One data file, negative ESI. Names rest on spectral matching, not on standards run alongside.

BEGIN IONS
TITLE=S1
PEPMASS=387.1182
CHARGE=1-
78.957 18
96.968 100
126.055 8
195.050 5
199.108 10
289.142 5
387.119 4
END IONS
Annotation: Likely formula C12H25N2O10P ([M-H]-, ion C12H24N2O10P-). tR 81 s. Energy setting: 30.
Peak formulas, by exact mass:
  78.957: O3P-
  96.968: H2O4P-
  126.055: C6H8NO2-

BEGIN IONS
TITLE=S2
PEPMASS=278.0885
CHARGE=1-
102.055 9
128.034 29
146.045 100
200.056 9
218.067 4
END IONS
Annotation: Likely formula C10H17NO8 ([M-H]-, ion C10H16NO8-). tR 81 s. Energy setting: 30.
Peak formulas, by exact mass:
  102.055: C4H8NO2-
  128.034: C5H6NO3-
  146.045: C5H8NO4-
  200.056: C8H10NO5- (C2H6O3 lost)

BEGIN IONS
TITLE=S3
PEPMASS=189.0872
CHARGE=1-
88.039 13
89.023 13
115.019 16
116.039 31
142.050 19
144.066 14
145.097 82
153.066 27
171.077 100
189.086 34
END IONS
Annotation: Likely formula C7H14N2O4 ([M-H]-, ion C7H13N2O4-). Likely class: Carboxylic acids and derivatives. tR 96 s. Energy setting: 30.
Peak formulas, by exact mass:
  88.039: C3H6NO2-
  89.023: C3H5O3-
  142.050: C6H8NO3- (CH5NO lost)
  144.066: C6H10NO3- (CH3NO lost)
  145.097: C6H13N2O2- (CO2 lost)
  153.066: C7H9N2O2- (2 H2O lost)
  171.077: C7H11N2O3- (H2O lost)
  189.086: C7H13N2O4- (precursor)

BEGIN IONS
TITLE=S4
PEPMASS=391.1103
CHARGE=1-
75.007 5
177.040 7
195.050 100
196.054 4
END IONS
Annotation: The ion is C12H23O14-. tR 80 s. Energy setting: 30.
Peak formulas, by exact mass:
  75.007: C2H3O3-
  177.040: C6H9O6-
  195.050: C6H11O7-

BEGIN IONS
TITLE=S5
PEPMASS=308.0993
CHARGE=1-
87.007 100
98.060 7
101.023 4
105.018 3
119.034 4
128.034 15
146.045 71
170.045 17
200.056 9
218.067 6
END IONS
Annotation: Level 3: C11H19NO9 | [M-H]- | N-acetylneuraminate or isomer | CC(=O)NC1C(O)CC(O)(C(=O)O)OC1C(O)C(O)CO Ambiguous: Aceneuramic acid (CC(=O)NC(C(O)CC(=O)C(=O)O)C(O)C(O)C(O)CO) fits too. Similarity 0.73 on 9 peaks. tR 82 s. Energy setting: 30.
Peak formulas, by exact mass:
  87.007: C3H3O3-
  98.060: C5H8NO-
  101.023: C4H5O3-
  119.034: C4H7O4-
  170.045: C7H8NO4-

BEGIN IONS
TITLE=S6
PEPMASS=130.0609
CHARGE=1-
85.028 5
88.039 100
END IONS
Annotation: Likely formula C4H9N3O2 ([M-H]-, ion C4H8N3O2-). tR 96 s. Energy setting: 30.
Peak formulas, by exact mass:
  88.039: C3H6NO2- (CH2N2 lost)
Chance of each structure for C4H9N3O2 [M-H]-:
  2-carbamimidamidopropanoic acid, CC(NC(=N)N)C(=O)O 10%
  Creatine, CN(CC(=O)O)C(=N)N 8%
  not listed 82%

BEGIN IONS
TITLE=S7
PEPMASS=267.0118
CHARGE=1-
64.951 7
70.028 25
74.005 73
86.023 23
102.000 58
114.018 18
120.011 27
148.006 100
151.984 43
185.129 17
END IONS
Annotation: Likely formula C7H12N2O5S2 ([M-H]-, ion C7H11N2O5S2-). tR 83 s. Energy setting: 30.
Peak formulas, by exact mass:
  64.951: HS2-
  70.028: C3H4NO-
  74.005: C2H4NS-
  86.023: C3H4NO2-
  102.000: C3H4NOS-
  114.018: C4H4NO3-
  120.011: C3H6NO2S-
  148.006: C4H6NO3S-
  151.984: C3H6NO2S2-
Chance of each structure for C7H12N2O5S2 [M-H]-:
  NC(CSSCC(NC=O)C(=O)O)C(=O)O (in silico) 17%
  NC(CSSCC(N)(C=O)C(=O)O)C(=O)O 5%
  NC(CSSC(C=O)C(N)C(=O)O)C(=O)O 4%
  not listed 74%

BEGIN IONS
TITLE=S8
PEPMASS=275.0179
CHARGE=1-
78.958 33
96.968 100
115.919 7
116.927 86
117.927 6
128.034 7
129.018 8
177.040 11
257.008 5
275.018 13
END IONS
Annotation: Likely formula C6H13O10P ([M-H]-, ion C6H12O10P-). Likely class: Organooxygen compounds. tR 69 s. Energy setting: 30.
Peak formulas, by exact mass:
  78.958: O3P-
  96.968: H2O4P-
  129.018: C5H5O4-
  177.040: C6H9O6- (H3PO4 lost)
Chance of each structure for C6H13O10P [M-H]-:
  6-phosphogluconic acid, O=C(O)C(O)C(O)C(O)C(O)COP(=O)(O)O 30%
  2,3,4,6-tetrahydroxy-5-phosphonooxyhexanoic acid, O=C(O)C(O)C(O)C(O)C(CO)OP(=O)(O)O 8%
  2-Carboxyarabinitol 5-phosphate, O=C(O)C(O)(CO)C(O)C(O)COP(=O)(O)O 4%
  not listed 58%

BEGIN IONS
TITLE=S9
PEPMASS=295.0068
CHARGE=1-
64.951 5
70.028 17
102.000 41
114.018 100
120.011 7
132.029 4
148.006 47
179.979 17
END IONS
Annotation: Likely formula C8H12N2O6S2 ([M-H]-, ion C8H11N2O6S2-). tR 80 s. Energy setting: 30.
Peak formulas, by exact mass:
  64.951: HS2-
  70.028: C3H4NO-
  102.000: C3H4NOS-
  114.018: C4H4NO3-
  120.011: C3H6NO2S-
  132.029: C4H6NO4-
  148.006: C4H6NO3S-
  179.979: C4H6NO3S2-
Chance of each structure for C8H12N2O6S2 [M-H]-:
  O=CNC(CSSCC(NC=O)C(=O)O)C(=O)O 48%
  O=CNC(CSSCC(C=O)NC(=O)O)C(=O)O 12%
  NC(CSSCC(C(=O)O)N(C=O)C=O)C(=O)O 6%
  not listed 34%

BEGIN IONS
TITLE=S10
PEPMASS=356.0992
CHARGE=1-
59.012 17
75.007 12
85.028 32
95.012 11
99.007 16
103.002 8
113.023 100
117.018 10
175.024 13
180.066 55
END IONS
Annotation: Likely formula C15H19NO9 ([M-H]-, ion C15H18NO9-). tR 83 s. Energy setting: 30.
Peak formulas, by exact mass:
  59.012: C2H3O2-
  75.007: C2H3O3-
  85.028: C4H5O2-
  95.012: C5H3O2-
  99.007: C4H3O3-
  103.002: C3H3O4-
  113.023: C5H5O3-
  117.018: C4H5O4-
  175.024: C6H7O6-
  180.066: C9H10NO3-
Chance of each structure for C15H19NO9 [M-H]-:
  2-methoxyacetaminophen glucuronide, COc1cc(OC2OC(C(=O)O)C(O)C(O)C2O)ccc1NC(C)=O 7%
  COc1cc(NC(C)=O)ccc1OC1OC(C(=O)O)C(O)C(O)C1O 4%
  not listed 89%

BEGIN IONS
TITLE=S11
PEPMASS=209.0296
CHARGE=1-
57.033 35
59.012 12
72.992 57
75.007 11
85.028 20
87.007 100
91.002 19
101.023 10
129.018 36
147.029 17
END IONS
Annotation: The ion is C6H9O8-. tR 83 s. Energy setting: 30.
Peak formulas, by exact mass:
  57.033: C3H5O-
  59.012: C2H3O2-
  72.992: C2HO3-
  75.007: C2H3O3-
  85.028: C4H5O2-
  87.007: C3H3O3-
  91.002: C2H3O4-
  101.023: C4H5O3-
  129.018: C5H5O4- (CH4O4 lost)
  147.029: C5H7O5- (CH2O3 lost)

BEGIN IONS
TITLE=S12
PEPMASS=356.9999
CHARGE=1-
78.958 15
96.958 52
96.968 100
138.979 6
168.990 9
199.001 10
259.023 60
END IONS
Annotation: The ion is C6H15O13P2-. tR 76 s. Energy setting: 30.
Peak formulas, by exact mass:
  78.958: O3P-
  96.968: H2O4P-
  138.979: C2H4O5P-
  168.990: C3H6O6P-
  199.001: C4H8O7P-
  259.023: C6H12O9P- (H3PO4 lost)

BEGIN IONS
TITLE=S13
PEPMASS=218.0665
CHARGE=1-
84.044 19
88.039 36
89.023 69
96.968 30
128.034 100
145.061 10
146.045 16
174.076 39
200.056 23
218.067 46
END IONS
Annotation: The ion is C8H12NO6-. tR 76 s. Energy setting: 30.
Peak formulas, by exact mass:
  84.044: C4H6NO-
  88.039: C3H6NO2-
  89.023: C3H5O3-
  128.034: C5H6NO3- (C3H6O3 lost)
  146.045: C5H8NO4- (C3H4O2 lost)
  174.076: C7H12NO4- (CO2 lost)
  200.056: C8H10NO5- (H2O lost)
  218.067: C8H12NO6- (precursor)

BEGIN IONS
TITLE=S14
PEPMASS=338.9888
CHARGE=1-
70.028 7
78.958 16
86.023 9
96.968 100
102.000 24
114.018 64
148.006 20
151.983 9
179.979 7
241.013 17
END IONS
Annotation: Likely formula C6H14O12P2 ([M-H]-, ion C6H13O12P2-). Likely class: Organooxygen compounds. tR 68 s. Energy setting: 30.
Peak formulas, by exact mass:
  78.958: O3P-
  96.968: H2O4P-
Chance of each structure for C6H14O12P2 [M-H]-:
  1,6-di-O-phosphono-fructose, O=C(COP(=O)(O)O)C(O)C(O)C(O)COP(=O)(O)O 23%
  Fructose 2,6-bisphosphate, O=P(O)(O)OCC1OC(CO)(OP(=O)(O)O)C(O)C1O 16%
  Fosfructose, O=P(O)(O)OCC1OC(O)(COP(=O)(O)O)C(O)C1O 14%
  O=P(O)(O)OCC1OC(O)(CO)C(OP(=O)(O)O)C1O 11%
  O=CC(O)(COP(=O)(O)O)C(O)C(O)COP(=O)(O)O 5%
  not listed 31%

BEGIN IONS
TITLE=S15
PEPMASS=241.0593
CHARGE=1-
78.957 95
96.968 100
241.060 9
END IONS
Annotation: Likely formula C6H15N2O6P ([M-H]-, ion C6H14N2O6P-). tR 76 s. Energy setting: 30.
Peak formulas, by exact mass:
  78.957: O3P-
  96.968: H2O4P-
  241.060: C6H14N2O6P- (precursor)
Chance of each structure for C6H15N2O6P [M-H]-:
  NCCCNC(COP(=O)(O)O)C(=O)O (in silico) 6%
  5-phosphonooxy-lysine, NCC(CCC(N)C(=O)O)OP(=O)(O)O 5%
  not listed 89%

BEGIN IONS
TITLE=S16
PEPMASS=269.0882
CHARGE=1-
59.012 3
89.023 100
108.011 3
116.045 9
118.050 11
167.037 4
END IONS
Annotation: The ion is C9H17O9-. tR 92 s. Energy setting: 30.
Peak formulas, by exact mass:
  89.023: C3H5O3-
Chance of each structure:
  [(2S,3S,4R)-2,3,4,5-tetrahydroxypentyl] 2-hydroxypropanoate, CC(O)C(=O)OCC(O)C(O)C(O)CO as [M+HCOO]- 16%
  CC(O)C(=O)OC(O)C(O)C(O)C(O)C(O)CO as [M-H]- 9%
  not listed 75%

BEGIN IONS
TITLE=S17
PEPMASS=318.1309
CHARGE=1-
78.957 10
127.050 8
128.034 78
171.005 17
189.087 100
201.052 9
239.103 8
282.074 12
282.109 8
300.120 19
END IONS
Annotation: The ion is C12H20N3O7-. tR 78 s. Energy setting: 30.
Peak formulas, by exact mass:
  127.050: C5H7N2O2-
  128.034: C5H6NO3-
  189.087: C7H13N2O4-
  201.052: C7H9N2O5-
  239.103: C11H15N2O4- (CH5NO3 lost)
  282.109: C12H16N3O5- (2 H2O lost)
  300.120: C12H18N3O6- (H2O lost)

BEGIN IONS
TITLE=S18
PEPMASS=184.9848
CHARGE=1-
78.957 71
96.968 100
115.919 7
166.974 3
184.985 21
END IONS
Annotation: The ion is C3H6O7P-. tR 70 s. Energy setting: 30.
Peak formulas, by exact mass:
  78.957: O3P-
  96.968: H2O4P- (C3H4O3 lost)
  184.985: C3H6O7P- (precursor)

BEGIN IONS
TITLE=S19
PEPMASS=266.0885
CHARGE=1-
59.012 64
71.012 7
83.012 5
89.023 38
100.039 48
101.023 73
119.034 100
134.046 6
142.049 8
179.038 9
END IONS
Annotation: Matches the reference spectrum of N-acetylglucosamine. Formula C8H15NO6, ion [M+HCOO]-, structure CC(=O)NC1C(O)OC(CO)C(O)C1O. Could also be N-Acetyl-D-Mannosamine (CC(=O)NC(C=O)C(O)C(O)C(O)CO). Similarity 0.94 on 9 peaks. tR 98 s. Energy setting: 30.
Peak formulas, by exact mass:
  59.012: C2H3O2-
  71.012: C3H3O2-
  83.012: C4H3O2-
  89.023: C3H5O3-
  100.039: C4H6NO2-
  101.023: C4H5O3-
  119.034: C4H7O4-
  142.049: C6H8NO3-

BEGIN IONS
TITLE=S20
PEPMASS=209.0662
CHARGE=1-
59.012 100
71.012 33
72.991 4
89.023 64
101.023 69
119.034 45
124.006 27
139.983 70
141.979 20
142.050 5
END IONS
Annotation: The ion is C7H13O7-. tR 92 s. Energy setting: 30.
Peak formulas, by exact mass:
  59.012: C2H3O2-
  71.012: C3H3O2-
  89.023: C3H5O3-
  101.023: C4H5O3-
  119.034: C4H7O4- (C3H6O3 lost)

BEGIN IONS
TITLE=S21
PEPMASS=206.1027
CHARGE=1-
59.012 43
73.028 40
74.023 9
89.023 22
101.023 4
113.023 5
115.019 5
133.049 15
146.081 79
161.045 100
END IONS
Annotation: The ion is C8H16NO5-. tR 91 s. Energy setting: 30.
Peak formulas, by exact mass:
  59.012: C2H3O2-
  73.028: C3H5O2-
  74.023: C2H4NO2-
  89.023: C3H5O3-
  101.023: C4H5O3-
  113.023: C5H5O3- (C3H11NO2 lost)
  133.049: C5H9O4- (C3H7NO lost)
  146.081: C6H12NO3- (C2H4O2 lost)
  161.045: C6H9O5- (C2H7N lost)

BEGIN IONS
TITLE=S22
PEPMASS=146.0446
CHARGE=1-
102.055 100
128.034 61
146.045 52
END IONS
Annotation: The ion is C5H8NO4-. tR 77 s. Energy setting: 30.
Peak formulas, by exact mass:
  102.055: C4H8NO2- (CO2 lost)
  128.034: C5H6NO3- (H2O lost)
  146.045: C5H8NO4- (precursor)

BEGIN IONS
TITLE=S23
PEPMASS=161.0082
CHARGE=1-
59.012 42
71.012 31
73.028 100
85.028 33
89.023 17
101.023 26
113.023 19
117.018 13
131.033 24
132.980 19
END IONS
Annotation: The ion is C5H5O6-. tR 71 s. Energy setting: 30.
Peak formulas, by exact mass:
  59.012: C2H3O2-
  71.012: C3H3O2- (C2H2O4 lost)
  73.028: C3H5O2- (C2O4 lost)
  89.023: C3H5O3- (C2O3 lost)
  117.018: C4H5O4- (CO2 lost)

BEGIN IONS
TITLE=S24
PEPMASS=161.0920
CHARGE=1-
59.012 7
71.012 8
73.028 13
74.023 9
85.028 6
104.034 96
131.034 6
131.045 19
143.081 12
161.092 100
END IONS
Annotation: Ion formula probably C6H13N2O3-. tR 86 s. Energy setting: 30.
Peak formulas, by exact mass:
  59.012: C2H3O2-
  71.012: C3H3O2- (C3H10N2O lost)
  73.028: C3H5O2- (C3H8N2O lost)
  74.023: C2H4NO2- (C4H9NO lost)
  85.028: C4H5O2- (C2H8N2O lost)
  104.034: C3H6NO3- (C3H7N lost)
  131.045: C4H7N2O3- (C2H6 lost)
  143.081: C6H11N2O2- (H2O lost)
  161.092: C6H13N2O3- (precursor)

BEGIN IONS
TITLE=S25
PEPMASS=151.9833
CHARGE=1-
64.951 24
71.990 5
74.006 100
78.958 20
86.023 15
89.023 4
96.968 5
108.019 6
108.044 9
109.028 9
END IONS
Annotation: Likely formula C3H7NO2S2 ([M-H]-, ion C3H6NO2S2-). tR 84 s. Energy setting: 30.
Peak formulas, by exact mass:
  64.951: HS2- (C3H5NO2 lost)
  71.990: C2H2NS- (CH4O2S lost)
  74.006: C2H4NS- (CH2O2S lost)
  86.023: C3H4NO2- (H2S2 lost)
Chance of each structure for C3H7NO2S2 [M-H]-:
  Thiocysteine, NC(CSS)C(=O)O 49%
  not listed 51%

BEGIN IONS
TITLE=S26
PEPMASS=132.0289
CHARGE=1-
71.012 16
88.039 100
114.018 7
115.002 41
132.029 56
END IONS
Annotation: The ion is C4H6NO4-. tR 77 s. Energy setting: 30.
Peak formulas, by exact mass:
  71.012: C3H3O2- (CH3NO2 lost)
  88.039: C3H6NO2- (CO2 lost)
  114.018: C4H4NO3- (H2O lost)
  115.002: C4H3O4- (NH3 lost)
  132.029: C4H6NO4- (precursor)

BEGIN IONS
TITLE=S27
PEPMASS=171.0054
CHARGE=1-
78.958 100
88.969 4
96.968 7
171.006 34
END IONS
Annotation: Likely formula C3H9O6P ([M-H]-, ion C3H8O6P-). tR 75 s. Energy setting: 30.
Peak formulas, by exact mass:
  78.958: O3P- (C3H8O3 lost)
  96.968: H2O4P- (C3H6O2 lost)
  171.006: C3H8O6P- (precursor)
Chance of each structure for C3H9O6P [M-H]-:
  Glycerol 3-phosphate, O=P(O)(O)OCC(O)CO 14%
  Glycerol 2-phosphate, O=P(O)(O)OC(CO)CO 6%
  1,1-dihydroxypropan-2-yl dihydrogen phosphate, CC(OP(=O)(O)O)C(O)O 5%
  not listed 75%

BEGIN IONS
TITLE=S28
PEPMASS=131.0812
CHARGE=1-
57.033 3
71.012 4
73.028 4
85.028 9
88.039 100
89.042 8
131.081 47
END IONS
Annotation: Likely formula C5H12N2O2 ([M-H]-, ion C5H11N2O2-). Likely class: Carboxylic acids and derivatives. tR 95 s. Energy setting: 30.
Peak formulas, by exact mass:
  73.028: C3H5O2- (C2H6N2 lost)
  85.028: C4H5O2- (CH6N2 lost)
  88.039: C3H6NO2- (C2H5N lost)
  131.081: C5H11N2O2- (precursor)
Chance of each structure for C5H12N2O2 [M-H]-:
  2-(1-aminoethylamino)propanoic acid, CC(N)NC(C)C(=O)O 33%
  not listed 67%

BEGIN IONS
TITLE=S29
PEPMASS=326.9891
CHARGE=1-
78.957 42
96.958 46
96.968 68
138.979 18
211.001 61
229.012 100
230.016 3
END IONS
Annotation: The ion is C5H13O12P2-. tR 76 s. Energy setting: 30.
Peak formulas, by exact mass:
  78.957: O3P-
  96.968: H2O4P-
  138.979: C2H4O5P-
  229.012: C5H10O8P- (H3PO4 lost)

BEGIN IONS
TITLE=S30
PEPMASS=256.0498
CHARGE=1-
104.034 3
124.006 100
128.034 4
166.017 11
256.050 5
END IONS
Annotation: Likely formula C7H15NO7S ([M-H]-, ion C7H14NO7S-). tR 89 s. Energy setting: 30.
Peak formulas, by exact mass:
  124.006: C2H6NO3S-
  166.017: C4H8NO4S- (C3H6O3 lost)
Chance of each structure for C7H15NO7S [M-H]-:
  O=CC(O)C(O)C(O)CNCCS(=O)(=O)O (in silico) 7%
  O=S(=O)(O)CCNC1OC(CO)C(O)C1O (in silico) 3%
  not listed 90%

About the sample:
Organism: Mus musculus
MS platform: Thermo Q Exactive Orbitrap
Study design: Mice underwent unilateral renal ischemia-reperfusion (UIR) or sham surgery, then received FG4592 or vehicle daily for 18 days. Kidney metabolomes at day 21 were compared to study the AKI to CKD transition and the effect of FG4592.
Sample metadata: treatment: sham surgery; time: day 21 after surgery; strain: C57BL/6; material: kidney; method: negative mode
Dataset: The metabolomic resetting effect of FG4592 in AKI to CKD transition-day 21
Accession: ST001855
